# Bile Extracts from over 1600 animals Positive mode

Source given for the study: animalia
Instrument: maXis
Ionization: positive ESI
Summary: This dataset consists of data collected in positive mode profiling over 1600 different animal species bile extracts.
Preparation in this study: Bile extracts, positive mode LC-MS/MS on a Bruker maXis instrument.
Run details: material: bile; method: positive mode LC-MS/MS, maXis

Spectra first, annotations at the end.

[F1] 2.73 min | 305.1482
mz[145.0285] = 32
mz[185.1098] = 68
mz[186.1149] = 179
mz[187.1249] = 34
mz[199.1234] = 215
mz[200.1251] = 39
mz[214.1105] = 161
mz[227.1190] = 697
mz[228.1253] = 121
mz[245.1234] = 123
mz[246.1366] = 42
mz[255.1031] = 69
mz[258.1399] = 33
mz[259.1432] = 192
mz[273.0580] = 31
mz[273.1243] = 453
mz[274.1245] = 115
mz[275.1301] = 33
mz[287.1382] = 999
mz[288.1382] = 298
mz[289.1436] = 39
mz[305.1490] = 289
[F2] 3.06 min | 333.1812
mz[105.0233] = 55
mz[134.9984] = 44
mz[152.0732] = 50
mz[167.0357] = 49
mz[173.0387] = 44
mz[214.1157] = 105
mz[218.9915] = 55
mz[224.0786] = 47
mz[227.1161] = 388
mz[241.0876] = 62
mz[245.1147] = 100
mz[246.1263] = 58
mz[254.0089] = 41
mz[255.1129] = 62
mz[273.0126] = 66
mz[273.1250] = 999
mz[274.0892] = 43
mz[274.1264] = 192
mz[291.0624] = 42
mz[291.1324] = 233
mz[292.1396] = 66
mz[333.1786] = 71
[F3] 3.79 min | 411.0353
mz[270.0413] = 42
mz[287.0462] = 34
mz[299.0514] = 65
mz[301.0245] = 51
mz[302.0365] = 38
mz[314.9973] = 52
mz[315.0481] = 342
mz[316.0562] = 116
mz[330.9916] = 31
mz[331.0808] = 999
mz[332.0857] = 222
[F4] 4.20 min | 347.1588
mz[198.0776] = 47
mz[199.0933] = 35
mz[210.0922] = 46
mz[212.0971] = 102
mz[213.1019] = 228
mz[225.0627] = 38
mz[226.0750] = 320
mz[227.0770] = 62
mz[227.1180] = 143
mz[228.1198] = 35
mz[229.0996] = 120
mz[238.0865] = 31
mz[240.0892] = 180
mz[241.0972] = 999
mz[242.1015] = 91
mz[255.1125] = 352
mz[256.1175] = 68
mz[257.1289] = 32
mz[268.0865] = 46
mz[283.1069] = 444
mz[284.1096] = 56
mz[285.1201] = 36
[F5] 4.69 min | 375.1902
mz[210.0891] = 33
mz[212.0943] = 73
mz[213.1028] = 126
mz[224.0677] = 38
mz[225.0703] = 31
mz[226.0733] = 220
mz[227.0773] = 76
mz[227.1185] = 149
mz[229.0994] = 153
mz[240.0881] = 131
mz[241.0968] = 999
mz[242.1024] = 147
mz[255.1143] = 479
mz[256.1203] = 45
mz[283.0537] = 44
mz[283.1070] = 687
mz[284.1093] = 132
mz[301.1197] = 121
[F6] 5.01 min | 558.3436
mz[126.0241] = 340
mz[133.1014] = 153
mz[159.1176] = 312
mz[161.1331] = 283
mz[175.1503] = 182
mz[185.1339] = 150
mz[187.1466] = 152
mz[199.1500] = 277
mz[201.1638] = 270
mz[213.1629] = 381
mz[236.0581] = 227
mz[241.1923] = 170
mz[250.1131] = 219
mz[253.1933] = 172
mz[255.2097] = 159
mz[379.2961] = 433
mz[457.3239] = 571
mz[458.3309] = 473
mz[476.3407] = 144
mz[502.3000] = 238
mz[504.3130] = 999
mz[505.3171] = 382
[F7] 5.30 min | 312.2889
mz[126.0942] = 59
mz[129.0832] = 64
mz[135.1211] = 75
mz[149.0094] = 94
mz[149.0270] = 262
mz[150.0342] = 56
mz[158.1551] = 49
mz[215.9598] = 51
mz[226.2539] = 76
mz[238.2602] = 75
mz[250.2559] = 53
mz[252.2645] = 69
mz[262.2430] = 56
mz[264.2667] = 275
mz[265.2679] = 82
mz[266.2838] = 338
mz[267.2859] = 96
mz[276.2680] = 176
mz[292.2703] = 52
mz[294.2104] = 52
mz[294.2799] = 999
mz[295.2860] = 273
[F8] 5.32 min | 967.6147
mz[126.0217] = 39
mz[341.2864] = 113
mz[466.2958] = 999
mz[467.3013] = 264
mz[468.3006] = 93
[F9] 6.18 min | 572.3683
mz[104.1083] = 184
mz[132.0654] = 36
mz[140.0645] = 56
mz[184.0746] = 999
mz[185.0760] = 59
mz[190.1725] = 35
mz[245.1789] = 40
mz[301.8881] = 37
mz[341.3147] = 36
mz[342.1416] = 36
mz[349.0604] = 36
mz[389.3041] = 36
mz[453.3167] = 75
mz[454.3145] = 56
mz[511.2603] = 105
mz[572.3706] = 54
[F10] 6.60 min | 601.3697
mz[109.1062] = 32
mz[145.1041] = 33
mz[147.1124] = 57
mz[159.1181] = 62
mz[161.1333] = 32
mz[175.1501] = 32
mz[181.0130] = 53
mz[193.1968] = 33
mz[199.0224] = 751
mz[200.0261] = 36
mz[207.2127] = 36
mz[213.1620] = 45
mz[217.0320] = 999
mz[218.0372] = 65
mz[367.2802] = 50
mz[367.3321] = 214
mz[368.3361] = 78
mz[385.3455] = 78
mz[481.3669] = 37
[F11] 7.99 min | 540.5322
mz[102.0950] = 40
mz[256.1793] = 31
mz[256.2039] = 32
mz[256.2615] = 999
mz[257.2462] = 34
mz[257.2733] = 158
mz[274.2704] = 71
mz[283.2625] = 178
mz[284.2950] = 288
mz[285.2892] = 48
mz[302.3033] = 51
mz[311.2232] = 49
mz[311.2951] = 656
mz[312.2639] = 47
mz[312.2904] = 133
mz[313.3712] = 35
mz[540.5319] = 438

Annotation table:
F1 (305.1482): Tentative composition C16H21N2O4+.
Assigned peaks: 186.1149 = C12H14N2+•; 199.1234 = C13H15N2+ (loss of C3H6O4); 214.1105 = C13H14N2O+•; 227.1190 = C14H15N2O+ (loss of C2H6O3); 259.1432 = C15H19N2O2+ (loss of CH2O2); 273.1243 = C15H17N2O3+ (loss of CH4O); 287.1382 = C16H19N2O3+ (loss of H2O); 305.1490 = precursor
F2 (333.1812): Ion C18H25N2O4+, likely [M+H]+ of C18H24N2O4; structure open.
Assigned peaks: 227.1161 = C14H15N2O+ (loss of C4H10O3); 255.1129 = C15H15N2O2+ (loss of C3H10O2); 273.1250 = C15H17N2O3+ (loss of C3H8O); 291.1324 = C15H19N2O4+ (loss of C3H6); 333.1786 = precursor
F3 (411.0353): Ion C17H15O10S+, likely [M+H]+ of C17H14O10S; structure open. Confidence 0.93.
Assigned peaks: 315.0481 = C16H11O7+ (loss of CH4O3S); 316.0562 = C16H12O7+•; 331.0808 = C17H15O7+ (loss of SO3)
F4 (347.1588): Ion C18H23N2O5+, likely [M+H]+ of C18H22N2O5; structure open. Confidence 0.94.
Assigned peaks: 210.0922 = C14H12NO+ (loss of C4H11NO4); 213.1019 = C13H13N2O+ (loss of C5H10O4); 226.0750 = C13H10N2O2+•; 227.1180 = C14H15N2O+ (loss of C4H8O4); 240.0892 = C14H12N2O2+•; 241.0972 = C14H13N2O2+ (loss of C4H10O3); 255.1125 = C15H15N2O2+ (loss of C3H8O3); 283.1069 = C16H15N2O3+ (loss of C2H8O2)
F5 (375.1902): Ion C20H27N2O5+, likely [M+H]+ of C20H26N2O5; structure open.
Assigned peaks: 213.1028 = C13H13N2O+ (loss of C7H14O4); 226.0733 = C13H10N2O2+•; 227.1185 = C14H15N2O+ (loss of C6H12O4); 229.0994 = C18H13+ (loss of C2H14N2O5); 240.0881 = C11H14NO5+ (loss of C9H13N); 241.0968 = C14H13N2O2+ (loss of C6H14O3); 255.1143 = C15H15N2O2+ (loss of C5H12O3); 301.1197 = C16H17N2O4+ (loss of C4H10O)
F6 (558.3436): Ion C29H52NO7S+, likely [M+H]+ of C29H51NO7S; structure open. Confidence 0.96.
Assigned peaks: 133.1014 = C10H13+; 159.1176 = C12H15+; 161.1331 = C12H17+; 175.1503 = C10H23S+; 187.1466 = C14H19+; 199.1500 = C12H23S+; 201.1638 = C15H21+; 213.1629 = C16H21+; 236.0581 = C8H14NO5S+; 253.1933 = C19H25+; 255.2097 = C19H27+; 379.2961 = C27H39O+ (loss of C2H13NO6S); 458.3309 = C25H48NO4S+ (loss of C4H4O3); 476.3407 = C25H50NO5S+ (loss of C4H2O2); 504.3130 = C29H46NO4S+ (loss of 3 H2O)
Candidates for C29H51NO7S [M+H]+, with the chance of each: 6% CC(CCCC(C)C1CCC2C3C(O)CC4CC(O)CCC4(C)C3CC(O)C12C)C(=O)NCCS(=O)(=O)O; 4% CC(CCCC(C)C1CCC2C3C(O)CC4CC(O)CC(O)C4(C)C3CCC12C)C(=O)NCCS(=O)(=O)O; 4% CC(CCC(O)C(C)C(=O)NCCS(=O)(=O)O)C1CCC2C3C(O)CC4CC(O)CCC4(C)C3CCC12C (in silico); 86% not listed
F7 (312.2889): Composition C19H38NO2+; not identified further.
Assigned peaks: 226.2539 = C15H32N+ (loss of C4H6O2); 264.2667 = C18H34N+ (loss of CH4O2); 266.2838 = C18H36N+ (loss of CH2O2); 276.2680 = C19H34N+ (loss of 2 H2O); 294.2799 = C19H36NO+ (loss of H2O)
F8 (967.6147): Composition C52H91N2O10S2+; not identified further. Class: Steroids and steroid derivatives. Confidence 0.95.
Assigned peaks: 341.2864 = C21H41OS+
Candidates for C26H45NO5S [2M+H]+, with the chance of each: 30% Taurolithocholic acid, CC(CCC(=O)NCCS(=O)(=O)O)C1CCC2C3CCC4CC(O)CCC4(C)C3CCC12C; 4% CC(CCC(=O)NCCS(=O)(=O)O)C1CCC2C3CCC4CC(O)CCC4(C)C3CC(C)C12; 66% not listed
F9 (572.3683): lysophosphatidylcholine; LPC 22:4; C30H54NO7P; [M+H]+.
Assigned peaks: 184.0746 = C12H10NO+; 572.3706 = precursor
F10 (601.3697): Ion C33H54NaO8+, likely [M+Na]+ of C33H54O8; structure open. Class: Steroids and steroid derivatives. Confidence 0.90.
Assigned peaks: 181.0130 = C8H5O5+; 217.0320 = C6H10NaO7+; 367.2802 = C20H40NaO4+
F11 (540.5322): Composition C34H70NO3+; not identified further. Confidence 0.99.
Assigned peaks: 256.2615 = C16H34NO+; 283.2625 = C18H35O2+; 284.2950 = C18H38NO+; 302.3033 = C18H40NO2+; 311.2951 = C20H39O2+; 312.2904 = C19H38NO2+; 540.5319 = precursor
